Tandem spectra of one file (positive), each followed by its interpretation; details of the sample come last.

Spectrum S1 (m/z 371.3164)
# big peaks (> 30 %)
129.0547 [C6H9O3+] 147.0653 [C6H11O4+] 111.0442 [C6H7O2+] 101.0598 [C5H9O2+]
# mid-size peaks (5–30 %)
83.0493 [C5H7O+]
# small peaks (≤ 5 %)
104.9829 180.8898 326.3316 175.1340
-> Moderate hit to Di(2-ethylhexyl) adipate, CCCCC(CC)COC(=O)CCCCC(=O)OCC(CC)CCCC; C22H42O4 as [M+H]+. The formula is firmer than the structure. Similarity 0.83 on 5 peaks. It comes off at 712 s.

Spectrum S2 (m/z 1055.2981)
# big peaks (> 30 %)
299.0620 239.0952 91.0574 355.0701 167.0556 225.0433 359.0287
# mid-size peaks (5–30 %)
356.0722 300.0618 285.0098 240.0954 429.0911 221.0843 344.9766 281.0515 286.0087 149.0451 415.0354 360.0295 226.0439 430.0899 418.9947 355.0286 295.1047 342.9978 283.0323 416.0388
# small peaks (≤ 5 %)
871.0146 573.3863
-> No confident match or formula. It comes off at 739 s.

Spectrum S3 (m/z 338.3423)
# big peaks (> 30 %)
338.3416 [precursor] 83.0857 [C6H11+] 97.1013 [C7H13+] 95.0856 [C7H11+] 81.0701 [C6H9+] 321.3154 [C22H41O+] 303.3047 [C22H39+] 135.1168 [C10H15+] 111.1169 [C8H15+] 109.1013 [C8H13+]
# mid-size peaks (5–30 %)
121.1012 [C9H13+] 149.1326 [C11H17+] 100.0758 [C5H10NO+] 114.0914 [C6H12NO+] 107.0856 [C8H11+] 111.0805 [C7H11O+] 97.0649 [C6H9O+] 93.0700 [C7H9+] 85.1013 [C6H13+] 123.1169 [C9H15+] 163.1482 [C12H19+] 128.1070 [C7H14NO+] 125.0962 [C8H13O+] 86.0602 [C4H8NO+] 125.1325 [C9H17+] 139.1118 [C9H15O+] 142.1228 [C8H16NO+] 177.1638 [C13H21+] 137.1325 [C10H17+] 79.0545 [C6H7+] 153.1275 [C10H17O+] 156.1384 [C9H18NO+] 191.1794 167.1430 [C11H19O+] 212.2012 [C13H26NO+]
# small peaks (≤ 5 %)
184.1695 [C11H22NO+]
-> The ion is C22H44NO+. Possibly formed in the source. It comes off at 749 s.

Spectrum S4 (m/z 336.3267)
# big peaks (> 30 %)
95.0857 [C7H11+] 319.3003 [C22H39O+] 81.0701 [C6H9+] 109.1013 [C8H13+] 83.0858 [C6H11+] 97.1013 [C7H13+] 336.3261 [precursor] 301.2894 [C22H37+] 121.1014 [C9H13+] 123.1170 [C9H15+]
# mid-size peaks (5–30 %)
135.1168 [C10H15+] 89.0599 107.0858 [C8H11+] 133.1013 [C10H13+] 93.0701 [C7H9+] 161.1325 [C12H17+] 149.1328 [C11H17+] 137.1325 [C10H17+] 147.1170 [C11H15+] 114.0913 [C6H12NO+] 111.1172 [C8H15+] 175.1484 [C13H19+] 100.0759 [C5H10NO+] 151.0965 119.0858 [C9H11+] 91.0543 [C7H7+] 97.0649 [C6H9O+] 79.0544 [C6H7+] 85.1012 [C6H13+] 151.1483 [C11H19+] 105.0703 [C8H9+] 128.1070 [C7H14NO+] 111.0804 [C7H11O+] 219.2109 [C16H27+] 189.1636 142.1227 [C8H16NO+]
-> Ion C22H42NO+, likely [M+H]+ of C22H41NO; structure open. It comes off at 710 s.

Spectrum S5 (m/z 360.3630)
# big peaks (> 30 %)
360.3629 [precursor]
# mid-size peaks (5–30 %)
91.0544 [C7H7+] 268.3001 [C18H38N+] 119.0858 [C9H11+]
# small peaks (≤ 5 %)
240.2679 322.1938
-> [M]+ of C25H46N: Cetalkonium, CCCCCCCCCCCCCCCC[N+](C)(C)Cc1ccccc1, or an isomer much like it. It comes off at 738 s.
Ranked candidates for C25H46N [M]+: Cetalkonium, CCCCCCCCCCCCCCCC[N+](C)(C)Cc1ccccc1 97%; other 3%

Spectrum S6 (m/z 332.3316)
# big peaks (> 30 %)
332.3315 [precursor] 91.0544 [C7H7+]
# mid-size peaks (5–30 %)
240.2690 [C16H34N+]
# small peaks (≤ 5 %)
195.9710 119.0857 [C9H11+] 263.9570 135.1171 152.9640
-> The ion is C23H42N+. It comes off at 759 s.

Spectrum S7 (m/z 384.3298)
# big peaks (> 30 %)
319.2999 [C22H39O+] 95.0857 [C7H11+] 81.0701 [C6H9+] 109.1013 [C8H13+] 336.3263 [C22H42NO+] 83.0858 [C6H11+] 301.2894 [C22H37+] 97.1014 [C7H13+] 121.1014 [C9H13+]
# mid-size peaks (5–30 %)
123.1168 [C9H15+] 135.1168 [C10H15+] 133.1013 [C10H13+] 147.1170 [C11H15+] 107.0857 [C8H11+] 137.1326 [C10H17+] 93.0700 [C7H9+] 111.1168 [C8H15+] 149.1323 [C11H17+] 367.3036 [C23H43OS+] 161.1326 [C12H17+] 111.0804 [C7H11O+] 114.0916 [C6H12NO+] 175.1476 [C13H19+] 85.1013 [C6H13+] 105.0699 [C8H9+] 100.0758 [C5H10NO+] 79.0544 [C6H7+] 119.0856 [C9H11+] 151.1481 [C11H19+] 97.0649 [C6H9O+] 173.1359 [C10H21S+] 91.0546 [C7H7+] 142.1227 [C8H16NO+] 189.1641 [C14H21+] 139.1120 [C9H15O+] 219.2117 [C16H27+]
-> Ion C23H46NOS+, likely [M+H]+ of C23H45NOS; structure open. It comes off at 719 s.

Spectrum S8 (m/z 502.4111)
# big peaks (> 30 %)
299.2582 [C18H35O3+] 95.0856 [C7H11+] 263.2377 [C18H31O+] 81.0701 [C6H9+] 245.2271 [C18H29+] 111.1171 [C8H15+] 281.2480 [C18H33O2+] 83.0859 [C6H11+] 97.1013 [C7H13+] 109.1012 [C8H13+] 313.2730 [C19H37O3+]
# mid-size peaks (5–30 %)
133.1010 [C10H13+] 123.1169 [C9H15+] 121.1014 [C9H13+] 161.1326 [C12H17+] 159.1018 [C8H15O3+] 141.0911 [C8H13O2+] 173.1181 [C9H17O3+] 147.1170 [C11H15+] 155.1433 [C10H19O+] 107.0856 [C8H11+] 93.0700 [C7H9+] 137.1324 [C10H17+] 149.1331 [C11H17+] 141.1277 [C9H17O+] 175.1487 [C13H19+] 119.0858 [C9H11+] 135.1170 [C10H15+] 179.1435 [C12H19O+] 163.1487 [C12H19+] 167.0852 [C13H11+] 99.0805 [C6H11O+] 123.0808 [C8H11O+] 165.1278 [C11H17O+] 125.1327 [C9H17+] 139.1118 [C9H15O+]
-> Ion C28H56NO6+, likely [M+NH4]+ of C28H52O6; structure open. It comes off at 730 s.

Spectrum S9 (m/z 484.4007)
# big peaks (> 30 %)
133.1013 [C10H13+] 467.3736 [C28H51O5+] 151.1119 [C10H15O+] 93.0700 [C7H9+] 109.1013 [C8H13+] 81.0702 [C6H9+] 299.2582 [C18H35O3+] 107.0857 [C8H11+] 123.1169 [C9H15+] 95.0856 [C7H11+] 97.1014 [C7H13+] 83.0858 [C6H11+]
# mid-size peaks (5–30 %)
263.2375 [C18H31O+] 111.1170 [C8H15+] 169.1224 [C10H17O2+] 245.2265 [C18H29+] 105.0701 [C8H9+] 91.0544 [C7H7+] 121.1013 [C9H13+] 281.2474 [C18H33O2+] 147.1171 [C11H15+] 119.0856 [C9H11+] 161.1327 [C12H17+] 135.1171 [C10H15+] 175.1483 [C13H19+] 305.2108 187.1331 [C10H19O3+] 163.1480 [C12H19+] 149.1328 [C11H17+] 97.0648 [C6H9O+] 111.0805 [C7H11O+] 79.0545 [C6H7+] 165.1278 [C11H17O+] 127.1118 [C8H15O+] 137.1324 [C10H17+] 125.1327 [C9H17+]
-> Ion C28H54NO5+, likely [M+NH4]+ of C28H50O5; structure open. It comes off at 683 s.

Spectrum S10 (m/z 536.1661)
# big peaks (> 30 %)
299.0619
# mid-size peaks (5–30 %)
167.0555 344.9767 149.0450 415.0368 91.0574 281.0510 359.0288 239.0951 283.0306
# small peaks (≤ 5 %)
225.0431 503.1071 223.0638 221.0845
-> Unknown. It comes off at 729 s.

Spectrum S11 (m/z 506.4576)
# big peaks (> 30 %)
123.1169 [C9H15+] 107.0857 [C8H11+] 168.1385 [C10H18NO+] 338.3420 [C22H44NO+] 151.1120 [C10H15O+] 93.0700 [C7H9+] 133.1012 [C10H13+] 488.4463 [C32H58NO2+]
# mid-size peaks (5–30 %)
109.1013 [C8H13+] 81.0701 [C6H9+] 321.3157 [C22H41O+] 83.0857 [C6H11+] 169.1225 [C10H17O2+] 150.1279 [C10H16N+] 97.1013 [C7H13+] 95.0856 [C7H11+] 303.3051 [C22H39+] 506.4517 [precursor] 149.1326 [C11H17+] 135.1167 [C10H15+] 91.0545 [C7H7+] 111.1169 [C8H15+] 105.0701 [C8H9+] 121.1014 [C9H13+] 111.0804 [C7H11O+]
# small peaks (≤ 5 %)
109.0649 [C7H9O+] 85.1012 [C6H13+] 110.0966 [C7H12N+] 114.0916 [C6H12NO+] 125.0963 [C8H13O+] 95.0494 126.1278 84.0810 163.1484 79.0547 125.1326
-> The ion is C32H60NO3+. It comes off at 755 s.

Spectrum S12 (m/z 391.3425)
# big peaks (> 30 %)
89.0599 133.0861
# mid-size peaks (5–30 %)
195.1229 [C8H19O5+] 85.1015 [C6H13+] 107.0704 [C4H11O3+] 177.1125 151.0969 [C6H15O4+]
# small peaks (≤ 5 %)
391.3463 [precursor] 97.1013 83.0858
-> The ion is C22H47O5+. It comes off at 683 s.

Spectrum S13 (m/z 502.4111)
# big peaks (> 30 %)
285.2063 [C16H29O4+] 113.0598 [C6H9O2+] 95.0857 [C7H11+] 81.0702 [C6H9+] 243.1959 [C14H27O3+] 237.1483 [C14H21O3+]
# mid-size peaks (5–30 %)
85.0649 [C5H9O+] 111.1169 [C8H15+] 109.1014 [C8H13+] 131.0703 [C6H11O3+] 93.0700 [C7H9+] 133.1011 [C10H13+] 299.2589 [C18H35O3+] 135.1169 [C10H15+] 83.0857 [C6H11+] 107.0855 [C8H11+] 115.0753 [C6H11O2+] 295.2270 125.0961 [C8H13O+] 183.1015 [C10H15O3+] 197.1540 [C12H21O2+] 97.1012 [C7H13+] 127.1116 [C8H15O+] 151.1118 [C10H15O+] 267.1958 [C16H27O3+] 155.1071 [C9H15O2+] 137.1326 [C10H17+] 149.0962 [C10H13O+] 121.1011 [C9H13+] 123.1169 [C9H15+] 89.0598 111.0806 [C7H11O+] 131.0857 [C10H11+] 79.0545 [C6H7+] 153.0912 [C9H13O2+] 167.1065 [C10H15O2+]
-> The ion is C28H56NO6+. It comes off at 698 s.

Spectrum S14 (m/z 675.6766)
# big peaks (> 30 %)
338.3420 [C22H44NO+]
# mid-size peaks (5–30 %)
321.3155 [C22H41O+] 97.1014 [C7H13+] 83.0858 [C6H11+] 303.3049 [C22H39+] 95.0856 [C7H11+] 135.1169 [C10H15+] 81.0702 [C6H9+] 111.1170 [C8H15+] 149.1327 [C11H17+] 121.1012 [C9H13+] 109.1013 [C8H13+] 114.0915 [C6H12NO+] 128.1071 [C7H14NO+] 100.0758 [C5H10NO+] 111.0805 [C7H11O+] 107.0856 [C8H11+] 163.1484 [C12H19+] 85.1014 [C6H13+] 123.1170 [C9H15+] 97.0650 [C6H9O+]
# small peaks (≤ 5 %)
93.0701 [C7H9+] 125.0962 [C8H13O+] 125.1326 177.1639 156.1386 142.1228 139.1120 137.1327 191.1791 212.2006 198.1853 86.0601 254.2483 170.1541 151.1478
-> The ion is C44H87N2O2+. It comes off at 753 s.

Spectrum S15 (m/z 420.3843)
# big peaks (> 30 %)
82.0654 [C5H8N+] 100.0758 [C5H10NO+]
# mid-size peaks (5–30 %)
83.0494 [C5H7O+]
-> The ion is C27H50NO2+. It comes off at 748 s.

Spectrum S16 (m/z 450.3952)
# big peaks (> 30 %)
186.1490 [C10H20NO2+] 154.1228 [C9H16NO+]
# mid-size peaks (5–30 %)
109.1014 [C8H13+] 112.0760 [C6H10NO+] 135.1171 [C10H15+] 130.0865 [C6H12NO2+]
# small peaks (≤ 5 %)
95.0856 [C7H11+] 119.0859 [C9H11+] 107.0855 111.1168 93.0700 83.0858 137.0962 215.0435 89.0600 149.1323 136.1122 121.1014 418.3670
-> The ion is C28H52NO3+. Class: Fatty Acyls. It comes off at 724 s.

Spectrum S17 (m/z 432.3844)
# big peaks (> 30 %)
93.0700 [C7H9+] 133.1012 [C10H13+] 151.1119 [C10H15O+] 168.1384 [C10H18NO+]
# mid-size peaks (5–30 %)
110.0965 [C7H12N+] 81.0700 [C6H9+] 282.2790 [C18H36NO+] 150.1284 [C10H16N+] 109.1012 [C8H13+] 98.0966 [C6H12N+] 107.0857 [C8H11+] 95.0853 [C7H11+] 105.0700 [C8H9+] 91.0544 [C7H7+] 97.1012 [C7H13+] 135.1170 [C10H15+] 125.0960 [C8H13O+] 83.0857 [C6H11+] 265.2529 [C18H33O+] 111.1169 [C8H15+] 123.1168 [C9H15+] 89.0598 121.1014 [C9H13+]
# small peaks (≤ 5 %)
247.2429 [C18H31+] 199.1497 149.1331 95.0493 225.1855 181.1578 111.0804 247.2057 97.0650 346.0565 123.0805 171.1174 129.1268
-> Ion C28H50NO2+, likely [M+H]+ of C28H49NO2; structure open. It comes off at 709 s.

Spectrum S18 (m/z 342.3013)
# big peaks (> 30 %)
107.0857 [C8H11+] 191.1643 [C10H23O3+] 93.0701 [C7H9+] 135.1169 [C10H15+]
# mid-size peaks (5–30 %)
115.1119 [C7H15O+]
# small peaks (≤ 5 %)
91.0543 [C7H7+] 173.1536 [C10H21O2+] 117.0912 105.0701
-> Best ion formula, uncertain: C20H40NO3+. It comes off at 685 s.

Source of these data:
Source given for the study: environmental samples
Mass spectrometer: Q Exactive
Study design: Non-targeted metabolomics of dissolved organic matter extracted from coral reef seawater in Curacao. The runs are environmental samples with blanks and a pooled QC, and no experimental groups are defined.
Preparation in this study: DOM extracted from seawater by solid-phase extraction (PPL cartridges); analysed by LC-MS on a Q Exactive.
Sample: method: Q Exactive LC-MS; extract: solid-phase extraction (PPL); setting: coral reef; material: coral reef seawater dissolved organic matter
Study: DOM - Curacao Coral Reef
